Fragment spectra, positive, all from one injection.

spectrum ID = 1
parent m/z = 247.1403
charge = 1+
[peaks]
230.1016 [8]
229.1172 [7]
201.1320 [3]
193.0026 [8]
184.0971 [18]
183.1134 [13]
174.9918 [12]
173.0126 [7]
158.8798 [3]
130.0500 [13] [C5H8NO3+]
118.0864 [61] [C5H12NO2+]
115.0872 [4]
112.0756 [5] [C6H10NO+]
86.0966 [100] [C5H12N+]
84.0447 [34] [C4H6NO+]
72.0811 [76] [C4H10N+]
70.0655 [11] [C4H8N+]
69.0706 [3]
//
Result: Best ion formula, uncertain: C9H19N4O4+. Confidence 0.58. tR 22 s.

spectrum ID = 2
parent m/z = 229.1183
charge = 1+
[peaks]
229.1222 [9]
183.1131 [58] [C9H15N2O2+]
169.0861 [29]
167.0706 [28]
155.1181 [6] [C8H15N2O+]
151.0757 [26]
150.0918 [5]
138.0917 [6] [C8H12NO+]
133.0649 [5]
125.0599 [7]
123.0806 [7]
118.0863 [38] [C5H12NO2+]
116.0707 [94] [C5H10NO2+]
86.0966 [65] [C5H12N+]
84.0446 [47] [C4H6NO+]
72.0812 [51] [C4H10N+]
70.0655 [100] [C4H8N+]
61.0402 [7]
//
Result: Formula C10H16N2O4, ion [M+H]+. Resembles Pyroglutamylvaline (CC(C)C(NC(=O)C1CCC(=O)N1)C(=O)O) but not peak for peak; possibly an isomer. tR 38 s.

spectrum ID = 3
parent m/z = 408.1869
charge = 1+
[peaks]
311.9786 [9]
311.9422 [16]
229.1063 [7]
211.0971 [15] [C11H15O4+]
181.8837 [5]
167.0705 [100] [C9H11O3+]
165.2070 [5]
123.1600 [5]
77.9871 [12]
69.0399 [5]
//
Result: Ion C17H30NO10+, likely [M+NH4]+ of C17H26O10; structure open. Confidence 0.97. tR 39 s.
Candidates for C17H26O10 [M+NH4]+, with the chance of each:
COc1cc(CC(O)CO)cc(OC)c1OC1OC(CO)C(O)C(O)C1O, p=0.22
Todatriol glucoside, COc1cc(CC(O)COC2OC(CO)C(O)C(O)C2O)cc(O)c1OC, p=0.13
none of these, p=0.65

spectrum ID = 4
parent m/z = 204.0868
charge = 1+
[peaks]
187.0965 [13]
186.0767 [6] [C8H12NO4+]
169.0862 [38]
162.0763 [29] [C6H12NO4+]
151.0755 [5]
141.0911 [42]
129.0546 [2]
127.0756 [13] [C7H11O2+]
123.0808 [8]
114.0551 [70] [C5H8NO2+]
110.0682 [2]
109.0649 [17] [C7H9O+]
99.0805 [8] [C6H11O+]
95.0855 [5] [C7H11+]
86.0967 [2]
86.0602 [100] [C4H8NO+]
81.0702 [17] [C6H9+]
60.0451 [2]
//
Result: The ion is C8H14NO5+. Class: Carboxylic acids and derivatives. Confidence 1.00. tR 40 s.

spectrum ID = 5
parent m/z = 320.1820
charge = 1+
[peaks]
302.1712 [10] [C13H24N3O5+]
288.9721 [6]
279.8086 [6]
249.1498 [8]
233.1504 [18] [C10H21N2O4+]
175.0718 [22] [C6H11N2O4+]
173.1285 [6] [C8H17N2O2+]
155.1184 [8] [C8H15N2O+]
147.0764 [30] [C5H11N2O3+]
146.1177 [100] [C7H16NO2+]
129.0659 [20] [C5H9N2O2+]
102.0550 [18] [C4H8NO2+]
86.0967 [66] [C5H12N+]
60.0449 [21] [C2H6NO+]
//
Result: Ion C13H26N3O6+, likely [M+H]+ of C13H25N3O6; structure open. Confidence 0.98. tR 111 s.
Candidates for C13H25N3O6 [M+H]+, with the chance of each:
COC(=O)C(CC(C)C)NC(=O)C(CO)NC(=O)C(N)CO (in silico), p=0.19
CCC(C)C(NC(=O)C(CO)NC(=O)C(N)CO)C(=O)OC (in silico), p=0.03
none of these, p=0.78

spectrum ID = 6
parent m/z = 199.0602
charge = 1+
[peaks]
181.1224 [5]
181.0856 [9]
181.0497 [5] [C9H9O4+]
163.0757 [9]
155.0703 [17] [C8H11O3+]
153.0915 [5]
140.0470 [100] [C7H8O3+•]
139.0755 [7]
135.0807 [11]
123.0803 [6]
123.0442 [15] [C7H7O2+]
121.1015 [5]
111.0806 [6] [C7H11O+]
107.0859 [5]
99.0445 [5] [C5H7O2+]
97.0650 [5] [C6H9O+]
95.0493 [30] [C6H7O+]
93.0700 [6] [C7H9+]
//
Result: Ion C9H11O5+, likely [M+H]+ of C9H10O5; structure open. Class: Benzene and substituted derivatives. Confidence 0.99. tR 133 s.
Candidates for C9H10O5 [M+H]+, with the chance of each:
Syringic acid, COc1cc(C(=O)O)cc(OC)c1O, p=0.30
3-Hydroxy-4,5-dimethoxybenzoic acid, COc1cc(C(=O)O)cc(O)c1OC, p=0.17
none of these, p=0.53

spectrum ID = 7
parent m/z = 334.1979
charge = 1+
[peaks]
316.1870 [6] [C14H26N3O5+]
299.1480 [3]
257.1496 [3]
247.1661 [9] [C11H23N2O4+]
239.1292 [3]
229.1550 [4]
183.1128 [3]
175.0716 [15] [C6H11N2O4+]
173.1290 [10] [C8H17N2O2+]
160.1335 [100] [C8H18NO2+]
155.1180 [5] [C8H15N2O+]
147.0766 [17] [C5H11N2O3+]
129.0657 [13] [C5H9N2O2+]
102.0552 [10] [C4H8NO2+]
86.0967 [67] [C5H12N+]
85.0651 [3]
84.0445 [4]
60.0450 [10] [C2H6NO+]
//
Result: Ion C14H28N3O6+, likely [M+H]+ of C14H27N3O6; structure open. Confidence 0.97. tR 150 s.
Candidates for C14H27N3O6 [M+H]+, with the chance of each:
CCOC(=O)C(CC(C)C)NC(=O)C(CO)NC(=O)C(N)CO (in silico), p=0.12
none of these, p=0.88

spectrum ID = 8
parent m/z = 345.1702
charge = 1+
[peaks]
313.1071 [11]
312.2470 [5]
312.2162 [5]
291.1989 [5]
221.1173 [6] [C13H17O3+]
195.1016 [6] [C11H15O3+]
181.0871 [6] [C10H13O3+]
177.0912 [100] [C11H13O2+]
163.0757 [46] [C10H11O2+]
151.0759 [7] [C9H11O2+]
137.0598 [42] [C8H9O2+]
135.0811 [4] [C9H11O+]
131.0497 [10] [C9H7O+]
125.0968 [4]
125.0599 [4] [C7H9O2+]
121.0651 [5] [C8H9O+]
99.0445 [6] [C5H7O2+]
95.0496 [8] [C6H7O+]
//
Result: Ion C20H25O5+, likely [M+H]+ of C20H24O5; structure open. Confidence 0.92. tR 177 s.

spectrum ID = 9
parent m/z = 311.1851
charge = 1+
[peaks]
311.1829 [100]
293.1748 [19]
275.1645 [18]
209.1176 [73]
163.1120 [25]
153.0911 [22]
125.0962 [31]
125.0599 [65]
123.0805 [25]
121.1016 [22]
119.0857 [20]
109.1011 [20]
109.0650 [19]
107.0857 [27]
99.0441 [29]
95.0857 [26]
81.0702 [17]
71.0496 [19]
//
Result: No confident match or formula. tR 180 s.

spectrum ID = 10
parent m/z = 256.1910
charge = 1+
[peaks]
238.1448 [14]
221.1166 [12]
173.0628 [7]
153.0908 [10] [C9H13O2+]
138.8825 [6]
137.0968 [8] [C9H13O+]
109.9928 [7]
105.0420 [6]
95.0857 [6] [C7H11+]
86.0603 [30] [C4H8NO+]
82.1097 [7]
74.0968 [100] [C4H12N+]
//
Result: The ion is C14H26NO3+. Confidence 0.99. tR 184 s.
Candidates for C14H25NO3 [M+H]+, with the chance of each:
5-hexanoyl-5-hydroxy-1-(2-methylpropyl)pyrrolidin-2-one, CCCCCC(=O)C1(O)CCC(=O)N1CC(C)C, p=0.07
none of these, p=0.93

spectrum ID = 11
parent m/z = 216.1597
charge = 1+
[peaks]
171.1021 [4]
170.1178 [100] [C9H16NO2+]
153.0914 [22] [C9H13O2+]
152.1072 [11] [C9H14NO+]
152.0800 [4]
142.1229 [11] [C8H16NO+]
135.0807 [27] [C9H11O+]
125.0963 [41] [C8H13O+]
124.1125 [8] [C8H14N+]
107.0859 [22] [C8H11+]
97.1014 [27] [C7H13+]
93.0701 [6] [C7H9+]
83.0857 [7] [C6H11+]
81.0703 [2]
79.0546 [8] [C6H7+]
67.0546 [3]
55.0548 [6] [C4H7+]
//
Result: Ion C11H22NO3+, likely [M+H]+ of C11H21NO3; structure open. Confidence 0.97. tR 207 s.
Candidates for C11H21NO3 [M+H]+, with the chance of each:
ethyl 9-amino-9-oxononanoate, CCOC(=O)CCCCCCCC(N)=O, p=0.24
none of these, p=0.76

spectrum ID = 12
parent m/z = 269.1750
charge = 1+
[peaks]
269.1750 [78] [C15H25O4+ (precursor)]
251.1638 [41] [C15H23O3+]
233.1542 [45] [C15H21O2+]
165.1278 [61] [C11H17O+]
159.1177 [49] [C12H15+]
149.1332 [54] [C11H17+]
133.1013 [33] [C10H13+]
127.1119 [27]
123.0804 [28]
121.1014 [47] [C9H13+]
109.1015 [29] [C8H13+]
107.0858 [41] [C8H11+]
97.0648 [34] [C6H9O+]
95.0856 [46] [C7H11+]
93.0699 [73] [C7H9+]
81.0701 [100] [C6H9+]
79.0546 [32] [C6H7+]
67.0546 [55] [C5H7+]
//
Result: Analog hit: FA 18:2;O3 | [M+H-H2O]+ | delta -42.0470 | -C3H6. 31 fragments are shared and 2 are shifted. Ion formula C15H25O4+. The link is tentative. tR 219 s.

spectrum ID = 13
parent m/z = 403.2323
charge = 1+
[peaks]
385.2228 [47] [C20H33O7+]
243.1228 [71] [C12H19O5+]
217.1443 [39] [C11H21O4+]
187.0965 [42] [C9H15O4+]
181.0496 [11] [C9H9O4+]
169.0861 [18] [C9H13O3+]
167.0703 [16] [C9H11O3+]
153.0550 [9] [C8H9O3+]
151.0754 [43] [C9H11O2+]
141.0907 [25] [C8H13O2+]
125.0960 [26] [C8H13O+]
123.0806 [100]
105.0699 [10] [C8H9+]
99.0440 [9] [C5H7O2+]
97.1013 [24] [C7H13+]
95.0855 [30] [C7H11+]
81.0702 [23] [C6H9+]
79.0546 [19] [C6H7+]
//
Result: Ion C20H35O8+; neutral C20H34O8, RDBE 4; structure open. tR 220 s.

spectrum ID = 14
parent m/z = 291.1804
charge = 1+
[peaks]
273.1689 [46]
245.1394 [10] [C12H21O5+]
227.1284 [28] [C12H19O4+]
217.1438 [63] [C11H21O4+]
189.1119 [33] [C9H17O4+]
171.1020 [20] [C9H15O3+]
153.0913 [28] [C9H13O2+]
135.0804 [35] [C9H11O+]
125.0963 [100] [C8H13O+]
123.0812 [8]
107.0856 [35] [C8H11+]
97.1014 [73] [C7H13+]
93.0703 [13] [C7H9+]
83.0858 [18] [C6H11+]
83.0496 [12] [C5H7O+]
81.0704 [10] [C6H9+]
67.0549 [10] [C5H7+]
55.0549 [14] [C4H7+]
//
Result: Ion C14H27O6+, likely [M+H]+ of C14H26O6; structure open. Confidence 1.00. tR 223 s.
Candidates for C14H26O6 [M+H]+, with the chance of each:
9-O-(2,3-dihydroxypropyl) 1-O-ethyl nonanedioate, CCOC(=O)CCCCCCCC(=O)OCC(O)CO (in silico), p=0.18
none of these, p=0.82

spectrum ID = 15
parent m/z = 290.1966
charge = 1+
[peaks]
255.1593 [47] [C14H23O4+]
227.1280 [100] [C12H19O4+]
209.1174 [28] [C12H17O3+]
191.1069 [54] [C12H15O2+]
181.1225 [36] [C11H17O2+]
173.0965 [8] [C12H13O+]
163.1121 [31] [C11H15O+]
153.1280 [19] [C10H17O+]
149.0959 [4] [C10H13O+]
147.1172 [5] [C11H15+]
145.1010 [6] [C11H13+]
135.1173 [6] [C10H15+]
111.0809 [5] [C7H11O+]
111.0442 [24] [C6H7O2+]
109.1014 [9] [C8H13+]
95.0855 [5] [C7H11+]
78.0648 [4]
67.0547 [5]
//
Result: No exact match. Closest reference: 4-Oxododecanedioic acid, O=C(O)CCCCCCCC(=O)CCC(=O)O ([M+NH4]+ 262.1649), shifted by +28.0313 (+C2H4). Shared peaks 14, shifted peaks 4. That gives C14H24O5 ([M+NH4]+). The formula is firmer than the structure. tR 248 s.

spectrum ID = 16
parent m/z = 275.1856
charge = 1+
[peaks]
257.1920 [5]
201.1491 [10] [C11H21O3+]
183.1019 [25]
173.1176 [100] [C9H17O3+]
165.0914 [5]
159.1172 [4] [C12H15+]
155.1069 [71] [C9H15O2+]
137.0964 [12] [C9H13O+]
133.1016 [5] [C10H13+]
131.0856 [4] [C10H11+]
119.0858 [16] [C9H11+]
111.0812 [4] [C7H11O+]
109.1014 [68] [C8H13+]
95.0856 [7] [C7H11+]
93.0705 [4]
81.0702 [4]
71.0497 [4] [C4H7O+]
67.0548 [18] [C5H7+]
//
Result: Ion C14H27O5+, likely [M+H]+ of C14H26O5; structure open. Confidence 0.98. tR 271 s.
Candidates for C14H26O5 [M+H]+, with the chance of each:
diethyl 2-hydroxydecanedioate, CCOC(=O)CCCCCCCC(O)C(=O)OCC, p=0.21
none of these, p=0.79

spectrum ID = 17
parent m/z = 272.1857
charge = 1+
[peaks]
255.1595 [9] [C14H23O4+]
237.1840 [1]
227.1281 [100] [C12H19O4+]
209.1175 [11] [C12H17O3+]
181.1224 [9] [C11H17O2+]
163.1120 [39] [C11H15O+]
145.1010 [10] [C11H13+]
135.1170 [20] [C10H15+]
125.0600 [1]
121.1013 [7] [C9H13+]
119.0856 [3]
107.0858 [5] [C8H11+]
95.0859 [7] [C7H11+]
93.0702 [4]
83.0857 [2]
81.0702 [3]
79.0544 [3]
69.0704 [1]
//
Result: The ion is C14H26NO4+. Confidence 1.00. tR 274 s.

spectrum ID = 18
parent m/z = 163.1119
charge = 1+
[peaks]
163.1122 [17] [C11H15O+ (precursor)]
140.0300 [13]
131.0490 [31]
121.1015 [11] [C9H13+]
107.0858 [7] [C8H11+]
105.0336 [100] [C7H5O+]
103.0545 [14] [C8H7+]
69.0340 [8] [C4H5O+]
61.8963 [5]
//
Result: The ion is C11H15O+. Confidence 0.98. tR 275 s.

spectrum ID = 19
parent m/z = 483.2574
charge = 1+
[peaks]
483.2577 [100] [C23H40NaO9+ (precursor)]
312.2771 [7]
312.2440 [10]
303.8748 [4]
295.1518 [25] [C14H24NaO5+]
267.1212 [12] [C12H20NaO5+]
261.8888 [6]
245.1399 [4]
239.1259 [34] [C11H20NaO4+]
211.0948 [15] [C9H16NaO4+]
198.9762 [4]
189.1128 [11] [C9H17O4+]
171.1009 [5] [C9H15O3+]
133.1026 [4]
125.0967 [16] [C8H13O+]
107.0864 [5] [C8H11+]
97.1017 [11] [C7H13+]
78.0662 [6]
//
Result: Ion C23H40NaO9+, likely [M+Na]+ of C23H40O9; structure open. Class: Glycerolipids. Confidence 0.94. tR 281 s.
Candidates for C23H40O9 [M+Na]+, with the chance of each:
CCOC(=O)CCCCCCCC(=O)OCC(CO)OC(=O)CCCCCCCC(=O)O (in silico), p=0.07
CCOC(=O)CCCCCCCC(=O)OCC(O)COC(=O)CCCCCCCC(=O)O (in silico), p=0.03
none of these, p=0.90

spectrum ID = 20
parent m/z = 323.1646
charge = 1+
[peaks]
323.1644 [77] [C21H23O3+ (precursor)]
259.1699 [24]
243.1023 [13] [C15H15O3+]
189.0914 [12] [C12H13O2+]
185.0963 [27] [C13H13O+]
177.0914 [33] [C11H13O2+]
176.0835 [100] [C11H12O2+•]
161.0601 [34] [C10H9O2+]
151.0756 [77] [C9H11O2+]
147.0808 [17] [C10H11O+]
133.0649 [62] [C9H9O+]
125.0963 [12] [C8H13O+]
121.0650 [14] [C8H9O+]
107.0857 [13] [C8H11+]
107.0492 [47] [C7H7O+]
105.0701 [18] [C8H9+]
93.0699 [13] [C7H9+]
81.0700 [16] [C6H9+]
//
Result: The ion is best explained as C21H23O3+. tR 290 s.

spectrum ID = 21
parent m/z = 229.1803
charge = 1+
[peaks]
201.1487 [100] [C11H21O3+]
183.1380 [12] [C11H19O2+]
165.1279 [10] [C11H17O+]
147.1169 [55] [C11H15+]
137.1328 [67] [C10H17+]
121.1015 [10] [C9H13+]
119.0859 [8] [C9H11+]
109.1014 [11] [C8H13+]
107.0856 [18] [C8H11+]
105.0702 [14] [C8H9+]
97.1014 [10] [C7H13+]
95.0858 [59] [C7H11+]
83.0858 [28] [C6H11+]
81.0702 [66] [C6H9+]
73.0653 [10] [C4H9O+]
71.0495 [9] [C4H7O+]
67.0546 [16] [C5H7+]
55.0549 [12] [C4H7+]
//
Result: Ion C13H25O3+, likely [M+H]+ of C13H24O3; structure open. Confidence 0.98. tR 293 s.

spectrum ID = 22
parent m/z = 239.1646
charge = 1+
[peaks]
193.1226 [83] [C12H17O2+]
175.1124 [29] [C12H15O+]
157.1012 [29] [C12H13+]
147.1169 [26] [C11H15+]
133.1014 [19] [C10H13+]
123.0804 [22]
119.0855 [21] [C9H11+]
111.0805 [29] [C7H11O+]
109.0651 [25] [C7H9O+]
105.0702 [19] [C8H9+]
95.0857 [22] [C7H11+]
95.0492 [48] [C6H7O+]
91.0546 [16] [C7H7+]
83.0858 [60] [C6H11+]
83.0494 [19] [C5H7O+]
81.0702 [22] [C6H9+]
81.0338 [100] [C5H5O+]
79.0545 [17] [C6H7+]
//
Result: Ion C14H23O3+, likely [M+H]+ of C14H22O3; structure open. Confidence 0.98. tR 293 s.
Candidates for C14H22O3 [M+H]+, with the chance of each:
CCOC(=O)CCCCCCCc1ccco1 (in silico), p=0.13
ethyl 7-(2-oxocyclopent-3-en-1-yl)heptanoate, CCOC(=O)CCCCCCC1CC=CC1=O, p=0.03
none of these, p=0.84

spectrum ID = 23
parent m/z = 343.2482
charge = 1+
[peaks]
343.2485 [46] [C19H35O5+ (precursor)]
227.1286 [29] [C12H19O4+]
163.1123 [33] [C11H15O+]
151.1121 [20] [C10H15O+]
135.1168 [22] [C10H15+]
133.1009 [22] [C10H13+]
127.1122 [42] [C8H15O+]
125.0964 [70] [C8H13O+]
109.1014 [59] [C8H13+]
107.0858 [43] [C8H11+]
97.1014 [62] [C7H13+]
95.0859 [28] [C7H11+]
83.0857 [37] [C6H11+]
81.0702 [33] [C6H9+]
79.0546 [29] [C6H7+]
67.0546 [37] [C5H7+]
57.0705 [100] [C4H9+]
55.0548 [41] [C4H7+]
//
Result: The ion is C19H35O5+. Confidence 1.00. tR 294 s.

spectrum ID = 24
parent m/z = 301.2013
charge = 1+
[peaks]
255.1593 [9] [C14H23O4+]
240.2325 [16]
227.1281 [100] [C12H19O4+]
209.1170 [33]
191.1071 [68]
181.1227 [54] [C11H17O2+]
173.0965 [12]
163.1121 [42] [C11H15O+]
153.1281 [29] [C10H17O+]
145.1018 [12] [C11H13+]
135.1169 [16] [C10H15+]
121.1013 [10] [C9H13+]
111.0805 [11] [C7H11O+]
111.0443 [45] [C6H7O2+]
109.1015 [20] [C8H13+]
95.0858 [15] [C7H11+]
83.0493 [15] [C5H7O+]
67.0547 [12] [C5H7+]
//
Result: Ion C16H29O5+, likely [M+H]+ of C16H28O5; structure open. Confidence 0.93. tR 300 s.
Candidates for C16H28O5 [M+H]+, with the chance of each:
diethyl 4-oxododecanedioate, CCOC(=O)CCCCCCCC(=O)CCC(=O)OCC, p=0.47
none of these, p=0.53

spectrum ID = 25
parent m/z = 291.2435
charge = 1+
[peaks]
291.2436 [63] [C18H31N2O+ (precursor)]
248.2379 [21] [C17H30N+]
231.2111 [36] [C17H27+]
175.1483 [23] [C13H19+]
161.1329 [14] [C12H17+]
149.1327 [52] [C11H17+]
141.1024 [100] [C7H13N2O+]
135.1170 [33] [C10H15+]
123.1170 [18] [C9H15+]
121.1014 [37] [C9H13+]
109.1014 [27] [C8H13+]
107.0857 [30] [C8H11+]
98.0966 [52] [C6H12N+]
95.0857 [42] [C7H11+]
93.0700 [18] [C7H9+]
87.0555 [25] [C3H7N2O+]
81.0701 [63] [C6H9+]
61.0401 [26]
//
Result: Best ion formula, uncertain: C18H31N2O+. Confidence 0.89. tR 307 s.

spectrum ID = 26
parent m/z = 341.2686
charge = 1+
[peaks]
341.2672 [100] [C20H37O4+ (precursor)]
323.2598 [6]
277.2174 [9] [C18H29O2+]
153.0920 [7] [C9H13O2+]
151.1121 [7] [C10H15O+]
135.1168 [5] [C10H15+]
125.0964 [13] [C8H13O+]
121.1014 [8] [C9H13+]
109.1011 [6] [C8H13+]
107.0860 [8] [C8H11+]
97.1014 [16] [C7H13+]
95.0858 [12] [C7H11+]
93.0700 [9] [C7H9+]
71.0860 [6] [C5H11+]
69.0704 [8] [C5H9+]
67.0546 [13] [C5H7+]
57.0706 [6] [C4H9+]
//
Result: The ion is C20H37O4+. Confidence 0.99. tR 313 s.

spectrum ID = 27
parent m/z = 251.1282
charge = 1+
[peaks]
251.1284 [8] [C14H19O4+ (precursor)]
133.0650 [100] [C9H9O+]
123.0805 [8]
121.1015 [7] [C9H13+]
107.0856 [10] [C8H11+]
107.0259 [6]
95.0861 [7] [C7H11+]
93.0698 [8] [C7H9+]
79.0547 [6] [C6H7+]
78.0637 [15]
//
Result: The ion is C14H19O4+. Confidence 0.99. tR 320 s.

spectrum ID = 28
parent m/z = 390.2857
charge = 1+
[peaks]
217.1437 [70] [C11H21O4+]
203.1282 [100] [C10H19O4+]
199.1340 [6] [C11H19O3+]
185.1185 [12]
171.1390 [8] [C10H19O2+]
157.1233 [17] [C9H17O2+]
157.0863 [23] [C8H13O3+]
153.0917 [15] [C9H13O2+]
139.0755 [31] [C8H11O2+]
135.0805 [19] [C9H11O+]
129.0919 [7] [C7H13O2+]
125.0963 [53] [C8H13O+]
111.0806 [23] [C7H11O+]
107.0859 [13] [C8H11+]
97.1014 [38] [C7H13+]
93.0702 [6] [C7H9+]
83.0858 [34] [C6H11+]
55.0550 [11] [C4H7+]
//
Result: Ion C20H40NO6+, likely [M+NH4]+ of C20H36O6; structure open. Class: Fatty Acyls. Confidence 0.96. tR 355 s.

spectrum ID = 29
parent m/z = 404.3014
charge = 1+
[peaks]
359.2447 [6]
217.1439 [100] [C11H21O4+]
199.1322 [11] [C11H19O3+]
171.1382 [16] [C10H19O2+]
171.1022 [8] [C9H15O3+]
153.0911 [29] [C9H13O2+]
143.1064 [5] [C8H15O2+]
135.0804 [23] [C9H11O+]
125.0963 [66] [C8H13O+]
107.0858 [27] [C8H11+]
97.1013 [38] [C7H13+]
93.0698 [4] [C7H9+]
83.0858 [9] [C6H11+]
81.0701 [3]
79.0546 [6] [C6H7+]
69.0339 [3]
67.0546 [5] [C5H7+]
55.0548 [8] [C4H7+]
//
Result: Ion C21H42NO6+, likely [M+NH4]+ of C21H38O6; structure open. Confidence 0.98. tR 368 s.
Candidates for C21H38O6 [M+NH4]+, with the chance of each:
CCOC(=O)CCCCCCCOC(=O)CCCCCCCC(=O)OCC (in silico), p=0.12
CCOC(=O)CCCCCCCC(=O)OCCCCCCCCCC(=O)O (in silico), p=0.07
none of these, p=0.81

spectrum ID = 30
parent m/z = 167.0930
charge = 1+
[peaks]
167.0934 [12] [C7H11N4O+ (precursor)]
147.0330 [4]
125.0824 [100] [C5H9N4+]
77.9130 [11]
74.0481 [4]
//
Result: Ion C7H11N4O+, likely [M+H]+ of C7H10N4O; structure open. Confidence 0.91. tR 565 s.
Candidates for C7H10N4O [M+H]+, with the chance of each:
CC(=O)Nc1ncc(C)c(N)n1 (in silico), p=0.12
CC(=O)Nc1nnc(C)c(C)n1 (in silico), p=0.07
none of these, p=0.81

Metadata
Organism or sample type: Homo sapiens
Acquired on: Q Exactive
This injection: material: skin swab
Dataset: Pharm vs Control Skin study
